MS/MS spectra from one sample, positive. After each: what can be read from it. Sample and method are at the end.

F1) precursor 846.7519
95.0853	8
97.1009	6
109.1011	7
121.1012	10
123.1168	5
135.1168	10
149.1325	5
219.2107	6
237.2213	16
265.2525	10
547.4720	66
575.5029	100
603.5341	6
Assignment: Level 3: TG 50:3 | C53H96O6 | [M+NH4]+. tR 27.0 min.

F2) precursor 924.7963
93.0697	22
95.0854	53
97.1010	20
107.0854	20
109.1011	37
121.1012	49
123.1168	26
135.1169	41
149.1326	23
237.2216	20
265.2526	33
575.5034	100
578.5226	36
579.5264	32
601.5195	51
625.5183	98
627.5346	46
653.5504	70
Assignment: Lipid: TG 56:6 (C59H102O6, [M+NH4]+). Sum composition; the individual chains are not resolved. tR 27.3 min.

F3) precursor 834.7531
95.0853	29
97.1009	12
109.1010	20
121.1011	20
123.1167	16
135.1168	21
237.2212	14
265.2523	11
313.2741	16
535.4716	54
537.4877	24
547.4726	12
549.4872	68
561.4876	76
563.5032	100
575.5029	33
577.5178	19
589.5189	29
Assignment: Lipid: TG 49:2 (C52H96O6, [M+NH4]+). Only the total of carbons and double bonds is known. tR 27.4 min.

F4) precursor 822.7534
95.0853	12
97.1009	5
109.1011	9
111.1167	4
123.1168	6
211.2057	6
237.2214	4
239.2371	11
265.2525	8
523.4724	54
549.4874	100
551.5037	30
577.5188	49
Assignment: triacylglycerol; TG 48:1; C51H96O6; [M+NH4]+. Only the total of carbons and double bonds is known. tR 27.5 min.

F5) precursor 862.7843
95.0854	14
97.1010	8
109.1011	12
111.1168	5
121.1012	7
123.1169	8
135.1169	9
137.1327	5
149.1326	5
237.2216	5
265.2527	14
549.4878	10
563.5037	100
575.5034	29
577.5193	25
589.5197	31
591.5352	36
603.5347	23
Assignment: Lipid: TG 51:2 (C54H100O6, [M+NH4]+). tR 27.7 min.

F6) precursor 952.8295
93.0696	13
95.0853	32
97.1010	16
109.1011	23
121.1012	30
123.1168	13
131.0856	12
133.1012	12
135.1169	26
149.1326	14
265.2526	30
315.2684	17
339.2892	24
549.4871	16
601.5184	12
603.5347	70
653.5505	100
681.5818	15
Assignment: Level 3: TG 58:6 | C61H106O6 | [M+NH4]+. tR 27.7 min.

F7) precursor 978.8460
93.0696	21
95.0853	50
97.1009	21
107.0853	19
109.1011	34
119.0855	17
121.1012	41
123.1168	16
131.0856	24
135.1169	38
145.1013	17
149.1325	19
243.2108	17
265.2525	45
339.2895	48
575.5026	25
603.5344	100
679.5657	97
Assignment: [M+NH4]+ of TG 60:7, C63H108O6 (rule-based lipid annotation). tR 27.8 min.

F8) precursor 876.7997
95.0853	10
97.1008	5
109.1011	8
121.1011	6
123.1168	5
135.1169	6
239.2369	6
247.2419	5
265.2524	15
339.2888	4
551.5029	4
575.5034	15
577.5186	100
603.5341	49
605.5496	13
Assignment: Level 3: TG 52:2 | C55H102O6 | [M+NH4]+. tR 28.0 min.

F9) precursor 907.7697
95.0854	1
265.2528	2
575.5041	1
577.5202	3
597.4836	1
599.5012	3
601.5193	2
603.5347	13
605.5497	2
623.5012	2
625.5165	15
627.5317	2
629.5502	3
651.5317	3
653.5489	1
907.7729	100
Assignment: Tentative composition C57H104NaO6+. tR 28.1 min.

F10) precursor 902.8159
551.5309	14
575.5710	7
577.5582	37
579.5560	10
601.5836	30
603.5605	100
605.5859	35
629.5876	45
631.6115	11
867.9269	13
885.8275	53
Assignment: Ion formula C57H108NO6+; adduct and structure open. Likely class: Glycerolipids. Estimated probability 0.95. tR 28.1 min.

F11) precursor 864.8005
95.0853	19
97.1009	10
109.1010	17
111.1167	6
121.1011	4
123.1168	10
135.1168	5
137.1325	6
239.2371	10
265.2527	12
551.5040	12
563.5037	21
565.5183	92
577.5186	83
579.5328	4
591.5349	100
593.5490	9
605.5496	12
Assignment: [M+NH4]+ of TG 51:1, C54H102O6 (rule-based lipid annotation). tR 28.1 min.

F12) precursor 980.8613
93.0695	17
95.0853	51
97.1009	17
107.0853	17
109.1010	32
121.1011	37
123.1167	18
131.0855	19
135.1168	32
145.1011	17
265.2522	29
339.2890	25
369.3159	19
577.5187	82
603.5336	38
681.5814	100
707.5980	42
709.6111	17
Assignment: Fragments: 707.5980 C47H79O4+, 681.5814 C45H77O4+, 603.5336 C39H71O4+, 577.5187 C37H69O4+, 121.1011 C9H13+, 95.0853 C7H11+. triacylglycerol; TG 60:6; C63H110O6; [M+NH4]+. Sum composition; the individual chains are not resolved. tR 28.2 min.

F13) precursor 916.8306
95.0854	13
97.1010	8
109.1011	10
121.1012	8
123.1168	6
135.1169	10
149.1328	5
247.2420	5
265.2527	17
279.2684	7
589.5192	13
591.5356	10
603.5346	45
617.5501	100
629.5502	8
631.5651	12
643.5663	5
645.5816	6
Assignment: [M+NH4]+ of TG 55:3, C58H106O6 (rule-based lipid annotation). tR 28.2 min.

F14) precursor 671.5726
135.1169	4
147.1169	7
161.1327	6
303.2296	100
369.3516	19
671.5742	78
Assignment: Fragment formulas: 369.3516 C27H45+, 303.2296 C18H32NaO2+, 161.1327 C12H17+, 147.1169 C11H15+. [M+Na]+ of CE 18:2, C45H76O2. Estimated probability 1.00. tR 28.3 min.

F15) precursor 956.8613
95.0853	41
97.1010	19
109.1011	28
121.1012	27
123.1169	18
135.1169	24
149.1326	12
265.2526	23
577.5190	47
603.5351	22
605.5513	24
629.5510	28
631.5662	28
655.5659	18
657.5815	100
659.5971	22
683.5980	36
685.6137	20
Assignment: Lipid: TG 58:4 (C61H110O6, [M+NH4]+). Sum composition; the individual chains are not resolved. tR 28.5 min.

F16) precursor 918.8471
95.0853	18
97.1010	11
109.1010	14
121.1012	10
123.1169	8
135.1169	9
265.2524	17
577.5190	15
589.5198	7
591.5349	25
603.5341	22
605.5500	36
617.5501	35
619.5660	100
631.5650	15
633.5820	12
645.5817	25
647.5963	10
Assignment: [M+NH4]+ of TG 55:2, C58H108O6 (rule-based lipid annotation). tR 28.6 min.

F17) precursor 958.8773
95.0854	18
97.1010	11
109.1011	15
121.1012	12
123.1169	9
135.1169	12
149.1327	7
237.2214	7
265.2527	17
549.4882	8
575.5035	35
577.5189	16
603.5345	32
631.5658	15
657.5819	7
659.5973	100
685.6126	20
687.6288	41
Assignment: Main product ions: 687.6288 C45H83O4+, 659.5973 C43H79O4+. Level 3: TG 58:3 | C61H112O6 | [M+NH4]+. tR 28.8 min.

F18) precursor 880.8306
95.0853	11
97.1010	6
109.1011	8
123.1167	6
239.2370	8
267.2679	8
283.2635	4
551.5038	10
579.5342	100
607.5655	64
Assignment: Level 3: TG 52:0 | C55H106O6 | [M+NH4]+. tR 28.9 min.

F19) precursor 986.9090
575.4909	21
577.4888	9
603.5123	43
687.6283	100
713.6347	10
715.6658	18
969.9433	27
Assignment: Ion formula C63H120NO6+; adduct and structure open. Likely class: Glycerolipids. Estimated probability 1.00. tR 29.2 min.

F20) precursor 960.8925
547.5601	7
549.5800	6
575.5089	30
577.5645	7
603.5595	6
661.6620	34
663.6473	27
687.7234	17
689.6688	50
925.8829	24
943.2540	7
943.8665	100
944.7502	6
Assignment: Ion formula C61H118NO6+; adduct and structure open. Estimated probability 1.00. tR 29.5 min.

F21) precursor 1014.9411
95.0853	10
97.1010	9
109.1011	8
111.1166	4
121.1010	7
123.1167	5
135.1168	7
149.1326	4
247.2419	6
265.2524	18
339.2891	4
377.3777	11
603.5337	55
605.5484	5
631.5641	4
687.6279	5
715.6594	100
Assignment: Fragments: 715.6594 C47H87O4+, 603.5337 C39H71O4+. Lipid: TG 62:3 (C65H120O6, [M+NH4]+). Only the total of carbons and double bonds is known. tR 29.6 min.

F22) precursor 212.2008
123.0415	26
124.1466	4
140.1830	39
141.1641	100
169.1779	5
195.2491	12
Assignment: Ion formula C13H26NO+; adduct and structure open. Estimated probability 0.96. tR 33.9 min.

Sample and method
Organism: Homo sapiens
Instrument: LTQ Orbitrap Velos
Sample metadata: material: cultured cells (lipid extract); time: 24 h post infection; treatment: mock infection; strain: Huh7 cell line; method: positive ion mode lipidomics, LC-MS/MS
Study: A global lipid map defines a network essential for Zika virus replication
Keywords: lipidomics, Zika virus
